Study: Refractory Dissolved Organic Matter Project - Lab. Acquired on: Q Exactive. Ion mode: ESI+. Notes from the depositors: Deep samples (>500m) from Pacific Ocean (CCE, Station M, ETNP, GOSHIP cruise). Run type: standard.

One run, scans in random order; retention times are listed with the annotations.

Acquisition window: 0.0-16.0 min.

Spectrum(Title="F1", PrecMz=503.3462, Z="1+", x=[503.3463, 485.3346, 336.2520, 318.2414, 300.2306, 168.1011], h=[0.41, 0.07, 1.00, 0.15, 0.04, 0.19], assignment=["precursor", "C29H45N2O4+", "C20H34NO3+", "C20H32NO2+", "C20H30NO+", "C9H14NO2+"])
-> Best ion formula, uncertain: C29H47N2O5+. RT = 4.6 min

Spectrum(Title="F2", PrecMz=582.3978, Z="1+", x=[582.3977, 565.3926, 564.3871, 550.3729, 546.3828, 140.1064], h=[1.00, 0.05, 0.26, 0.02, 0.03, 0.68], assignment=["precursor", "", "C32H54NO7+", "", "", "C8H14NO+"])
-> Best ion formula, uncertain: C32H56NO8+. RT = 4.5 min.
Ranked candidates for C32H55NO8 [M+H]+: CCCC1OC(=O)C(C)CCCCC(=O)CCCC(CC)C=CC=C(COC)CCC(O)C(O)CC(O)CN=C1O 0.27 | CCCC1OC(=O)C(C)C(O)C(C)C(OC2OC(C)CC(N(C)C)C2OC(C)=O)C(C)CC(C)C(=O)C(C)=CC1C 0.04 | none of these 0.69

Spectrum(Title="F3", PrecMz=339.2630, Z="1+", x=[339.2629, 271.2004, 199.1796, 141.0903, 131.1172, 114.0906, 109.0642, 99.0798, 81.0693], h=[0.47, 0.22, 0.09, 1.00, 0.26, 0.09, 0.15, 0.06, 0.07], assignment=["precursor", "C14H27N2O3+", "C11H23N2O+", "C8H13O2+", "C6H15N2O+", "C6H12NO+", "C7H9O+", "C6H11O+", "C6H9+"])
-> C19H35N2O3+; most likely C19H34N2O3 as [M+H]+. No structure assigned. RT = 4.5 min

Spectrum(Title="F4", PrecMz=198.1118, Z="1+", x=[198.1118, 166.0856, 138.0908, 124.0751], h=[1.00, 0.16, 0.16, 0.73], assignment=["precursor", "C9H12NO2+", "C8H12NO+", "C7H10NO+"])
-> C10H16NO3+; most likely C10H15NO3 as [M+H]+. No structure assigned. RT = 4.5 min

Spectrum(Title="F5", PrecMz=537.3154, Z="1+", x=[537.3149, 520.3076, 519.3046, 506.2921, 505.2887, 501.2941, 489.2851, 488.2816, 487.2784, 469.2679, 461.2983, 443.2892, 438.3025, 437.2992, 420.2835, 419.2891, 403.2654, 402.2610, 401.2781, 385.2552, 384.2516, 345.2518, 337.2558, 336.2522, 327.2421, 318.2416, 300.2309, 268.1898, 214.1431, 196.1324, 178.1219, 168.1376, 150.1271, 133.1007, 114.0908, 102.0544], h=[1.00, 0.11, 0.23, 0.05, 0.11, 0.04, 0.02, 0.21, 0.47, 0.04, 0.04, 0.03, 0.17, 0.40, 0.07, 0.15, 0.03, 0.09, 0.04, 0.02, 0.06, 0.04, 0.04, 0.11, 0.03, 0.07, 0.03, 0.03, 0.05, 0.11, 0.11, 0.04, 0.03, 0.03, 0.10, 0.06], assignment=["precursor", "", "C28H43N2O7+", "", "C27H41N2O7+", "C28H41N2O6+", "", "", "C27H39N2O6+", "C27H37N2O5+", "C26H41N2O5+", "C26H39N2O4+", "", "C24H41N2O5+", "C25H40O5+•", "C24H39N2O4+", "", "C24H36NO4+", "C24H37N2O3+", "", "C24H34NO3+", "C21H33N2O2+", "", "C20H34NO3+", "C21H31N2O+", "C20H32NO2+", "C20H30NO+", "C15H26NO3+", "C11H20NO3+", "C11H18NO2+", "C11H16NO+", "C10H18NO+", "C10H16N+", "C10H13+", "C6H12NO+", "C4H8NO2+"])
-> Best ion formula, uncertain: C28H45N2O8+. RT = 5.3 min

Spectrum(Title="F6", PrecMz=259.2120, Z="1+", x=[259.2115, 242.1853, 213.0902, 210.1592, 200.1636, 199.1109, 199.0740, 168.1376, 114.1271, 114.0656, 60.0552], h=[1.00, 0.14, 0.03, 0.43, 0.47, 0.03, 0.03, 0.91, 0.04, 0.67, 0.19], assignment=["precursor", "C12H24N3O2+", "", "C11H20N3O+", "C11H22NO2+", "", "", "C10H18NO+", "C7H16N+", "C4H8N3O+", ""])
-> C12H27N4O2+; most likely C12H26N4O2 as [M+H]+. No structure assigned. Likely class: Carboxylic acids and derivatives. RT = 4.5 min

Spectrum(Title="F7", PrecMz=458.2733, Z="1+", x=[440.2644, 167.0696, 114.0907, 97.0637, 96.0801, 94.0645, 50.9169], h=[0.06, 0.07, 0.32, 0.04, 1.00, 0.10, 0.04], assignment=["", "C9H11O3+", "C6H12NO+", "", "C6H10N+", "C6H8N+", ""])
-> C23H40NO8+ fits the precursor and fragments; [M+H]+ of C23H39NO8. Structure not assigned. RT = 4.6 min

Spectrum(Title="F8", PrecMz=596.4136, Z="1+", x=[596.4129, 578.4018, 564.3868, 546.3768, 140.1063], h=[1.00, 0.03, 0.43, 0.05, 0.86], assignment=["precursor", "", "C32H54NO7+", "C32H52NO6+", "C8H14NO+"])
-> Best formula C33H57NO8 as [M+H]+; not identified further. RT = 5.3 min

Spectrum(Title="F9", PrecMz=359.2319, Z="1+", x=[359.2319, 342.2074, 341.2213, 312.1950, 251.1382, 233.1278, 223.1437, 206.1362, 205.1328, 196.1326, 188.1064, 178.1220, 176.1064, 164.1064, 163.1222, 161.0956, 160.1116, 149.0956, 146.0959, 136.1115, 135.0800, 133.1007, 122.0960, 121.1007, 107.0850, 85.0391], h=[0.94, 0.05, 0.06, 0.05, 0.07, 0.05, 0.04, 0.18, 1.00, 0.15, 0.05, 0.10, 0.10, 0.18, 0.03, 0.20, 0.07, 0.20, 0.05, 0.03, 0.23, 0.13, 0.09, 0.03, 0.12, 0.04], assignment=["precursor", "", "C21H29N2O2+", "C20H26NO2+", "C13H19N2O3+", "C13H17N2O2+", "", "", "C12H17N2O+", "C11H18NO2+", "C12H14NO+", "C11H16NO+", "C11H14NO+", "C10H14NO+", "", "C11H13O+", "C11H14N+", "C10H13O+", "C10H12N+", "", "C9H11O+", "C10H13+", "C8H12N+", "", "C8H11+", ""])
-> The ion is C21H31N2O3+. RT = 4.8 min

Spectrum(Title="F10", PrecMz=636.4139, Z="1+", x=[594.8408, 478.2812, 475.5668, 390.0927, 312.8685, 266.3197, 248.1116, 243.0971, 229.0024, 187.1929, 177.1114, 173.1434, 158.1711, 138.0896, 133.0852, 131.0693, 120.8669, 112.9507, 107.0696, 92.8737, 89.0591, 87.0432, 70.9018, 53.9611], h=[0.05, 0.05, 0.05, 0.05, 0.04, 0.04, 0.05, 0.05, 0.05, 0.04, 0.26, 0.04, 0.05, 0.05, 1.00, 0.04, 0.04, 0.05, 0.05, 0.04, 0.94, 0.12, 0.05, 0.04], assignment=["", "", "", "", "", "", "C10H18NO6+", "", "", "", "C8H17O4+", "", "", "", "C6H13O3+", "C6H11O3+", "", "", "C4H11O3+", "", "C4H9O2+", "C4H7O2+", "", ""])
-> C28H62NO14+; most likely C28H58O14 as [M+NH4]+. No structure assigned. Likely class: Organooxygen compounds. RT = 4.1 min.
Ranked candidates for C28H58O14 [M+NH4]+: CCOCCOCCOCCOCCOCCOCCOCCOCCOCCOCCOCCOCCOCCO 0.19 | OCCOCCOCCOCCOCCOCCOCCCCOCCOCCOCCOCCOCCOCCO (in silico) 0.13 | none of these 0.68

Spectrum(Title="F11", PrecMz=197.1165, Z="1+", x=[197.1163, 191.0482, 187.0535, 185.0379, 179.1058, 177.0328, 173.0375, 169.1000, 169.0642, 163.0534, 161.0953, 151.1112, 137.0954, 137.0592, 135.1162, 133.1005, 107.0849], h=[1.00, 0.05, 0.07, 0.04, 0.53, 0.02, 0.02, 0.04, 0.02, 0.02, 0.09, 0.02, 0.04, 0.03, 0.21, 0.05, 0.05], assignment=["precursor", "", "", "", "C11H15O2+", "", "", "", "", "", "C11H13O+", "C10H15O+", "C9H13O+", "C8H9O2+", "C10H15+", "C10H13+", "C8H11+"])
-> [M+H]+ of C11H16O3. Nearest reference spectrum Loliolide, CC1(C)CC(O)CC2(C)OC(=O)C=C12; the fit is partial, so an isomer is as likely. RT = 4.5 min

Spectrum(Title="F12", PrecMz=324.2523, Z="1+", x=[324.2518, 306.2406, 292.2257, 292.1166, 264.2307, 128.1062], h=[1.00, 0.01, 0.28, 0.01, 0.03, 0.05], assignment=["precursor", "", "C18H30NO2+", "", "C17H30NO+", "C7H14NO+"])
-> C19H34NO3+; most likely C19H33NO3 as [M+H]+. No structure assigned. RT = 4.9 min

Spectrum(Title="F13", PrecMz=537.3514, Z="1+", x=[537.3531, 519.3404, 505.2915, 475.3511, 364.2466, 346.2362, 266.1743, 244.1531, 156.1013], h=[0.45, 0.13, 0.04, 0.22, 0.09, 0.18, 0.04, 0.03, 1.00], assignment=["precursor", "C29H47N2O6+", "", "C28H47N2O4+", "C21H34NO4+", "C21H32NO3+", "C15H24NO3+", "", "C8H14NO2+"])
-> Best ion formula, uncertain: C29H49N2O7+. RT = 4.4 min

Spectrum(Title="F14", PrecMz=264.1951, Z="1+", x=[264.1949, 173.1361, 172.1326, 129.0905, 92.0570, 91.0537], h=[1.00, 0.02, 0.20, 0.01, 0.01, 0.12], assignment=["precursor", "", "C9H18NO2+", "C7H13O2+", "", "C7H7+"])
-> C16H26NO2+; most likely C16H26NO2 as [M]+. No structure assigned. RT = 4.2 min.
Ranked candidates: COC(=O)CCCCC[N+](C)(C)Cc1ccccc1 as [M]+ (in silico) 0.21 | methyl 6-[benzyl(ethyl)amino]hexanoate, CCN(CCCCCC(=O)OC)Cc1ccccc1 as [M+H]+ 0.09 | none of these 0.70
